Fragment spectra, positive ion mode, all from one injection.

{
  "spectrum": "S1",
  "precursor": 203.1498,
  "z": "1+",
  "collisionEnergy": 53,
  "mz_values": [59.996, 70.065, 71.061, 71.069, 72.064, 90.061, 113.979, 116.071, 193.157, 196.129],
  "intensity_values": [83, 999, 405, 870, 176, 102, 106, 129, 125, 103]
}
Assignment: C8H19N4O2+; most likely C8H18N4O2 as [M+H]+. No structure assigned. Retention time: 878 s.
Peak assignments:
  116.071: C5H10NO2+
  71.061: C3H7N2+
  70.065: C4H8N+
Candidates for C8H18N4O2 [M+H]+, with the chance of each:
  Symmetric dimethylarginine, CN=C(NC)NCCCC(N)C(=O)O (0.37)
  C[N+](C)=C(N)NCCCC(N)C(=O)[O-] (0.05)
  none of these (0.58)

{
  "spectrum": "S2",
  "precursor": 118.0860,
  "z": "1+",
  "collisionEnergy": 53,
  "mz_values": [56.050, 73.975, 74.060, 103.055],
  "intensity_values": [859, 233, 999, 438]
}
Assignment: Composition C5H12NO2+; not identified further. Retention time: 881 s.
Peak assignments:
  74.060: C3H8NO+
  56.050: C3H6N+

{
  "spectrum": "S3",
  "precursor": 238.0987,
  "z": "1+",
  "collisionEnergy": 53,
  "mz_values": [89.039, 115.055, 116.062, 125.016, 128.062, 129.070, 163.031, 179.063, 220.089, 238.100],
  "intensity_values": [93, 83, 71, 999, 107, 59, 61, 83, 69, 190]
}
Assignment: [M+H]+ of Ketamine (C13H16ClNO); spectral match. CNC1(c2ccccc2Cl)CCCCC1=O. Retention time: 877 s.
Peak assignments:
  238.100: C13H17ClNO+ (precursor)
  163.031: C10H8Cl+
  129.070: C10H9+
  128.062: C10H8+•
  125.016: C7H6Cl+ chlorobenzyl
  115.055: C9H7+
  89.039: C7H5+

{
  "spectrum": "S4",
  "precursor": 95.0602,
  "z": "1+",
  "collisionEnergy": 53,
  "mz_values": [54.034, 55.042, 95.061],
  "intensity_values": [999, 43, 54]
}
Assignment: Composition C5H7N2+; not identified further. May be an in-source fragment. Retention time: 883 s.
Peak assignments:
  95.061: C5H7N2+ (precursor)
  54.034: C3H4N+

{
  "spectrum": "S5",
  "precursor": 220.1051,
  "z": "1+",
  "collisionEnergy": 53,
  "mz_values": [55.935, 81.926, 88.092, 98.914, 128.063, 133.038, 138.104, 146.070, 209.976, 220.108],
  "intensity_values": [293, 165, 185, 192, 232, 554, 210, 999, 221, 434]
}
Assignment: Unknown. Retention time: 884 s.

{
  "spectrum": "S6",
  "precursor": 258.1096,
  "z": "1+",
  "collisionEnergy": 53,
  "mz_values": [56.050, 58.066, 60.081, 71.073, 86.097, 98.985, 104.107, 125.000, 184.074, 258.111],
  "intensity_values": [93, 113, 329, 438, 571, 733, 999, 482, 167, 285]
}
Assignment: Glycero-3-phosphocholine, C8H21NO6P, [M]+, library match (level 2). SMILES C[N+](C)(C)CCOP(=O)(O)OCC(O)CO. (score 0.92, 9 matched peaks). Retention time: 870 s.
Peak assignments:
  258.111: C8H21NO6P+ (precursor)
  184.074: C5H15NO4P+
  125.000: C2H6O4P+
  104.107: C5H14NO+
  98.985: H4O4P+
  86.097: C5H12N+
  60.081: C3H10N+
  58.066: C3H8N+
  56.050: C3H6N+

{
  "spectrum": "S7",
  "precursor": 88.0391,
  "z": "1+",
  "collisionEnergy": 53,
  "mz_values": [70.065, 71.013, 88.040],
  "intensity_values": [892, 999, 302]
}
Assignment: Composition C3H6NO2+; not identified further. Retention time: 877 s.
Peak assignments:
  88.040: C3H6NO2+ (precursor)
  71.013: C3H3O2+

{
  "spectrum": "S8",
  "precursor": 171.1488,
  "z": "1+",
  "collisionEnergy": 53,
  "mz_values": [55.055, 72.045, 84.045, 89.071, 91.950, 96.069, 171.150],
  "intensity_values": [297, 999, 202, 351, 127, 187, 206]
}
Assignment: C9H19N2O+; most likely C9H18N2O as [M+H]+. No structure assigned. Retention time: 874 s.
Peak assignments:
  171.150: C9H19N2O+ (precursor)
  89.071: C3H9N2O+
  84.045: C4H6NO+
  72.045: C3H6NO+
  55.055: C4H7+
Candidates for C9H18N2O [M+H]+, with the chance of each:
  3-Cyclohexyl-1,1-dimethylurea, CN(C)C(=O)NC1CCCCC1 (0.13)
  N,N,4,4,6-pentamethyl-5,6-dihydro-1,3-oxazin-2-amine, CC1CC(C)(C)N=C(N(C)C)O1 (0.11)
  none of these (0.76)

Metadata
Sample origin: Rattus norvegicus
Mass spectrometer: Thermo Q Exactive Orbitrap
Sample metadata: material: serum; health: chronic social isolation (depression model); time: 3 weeks treatment; treatment: vehicle (saline); chromatography: HILIC; SeQuant ZIC-HILIC (150 x 2.1mm,5um); group: Chronic social isolation
Dataset: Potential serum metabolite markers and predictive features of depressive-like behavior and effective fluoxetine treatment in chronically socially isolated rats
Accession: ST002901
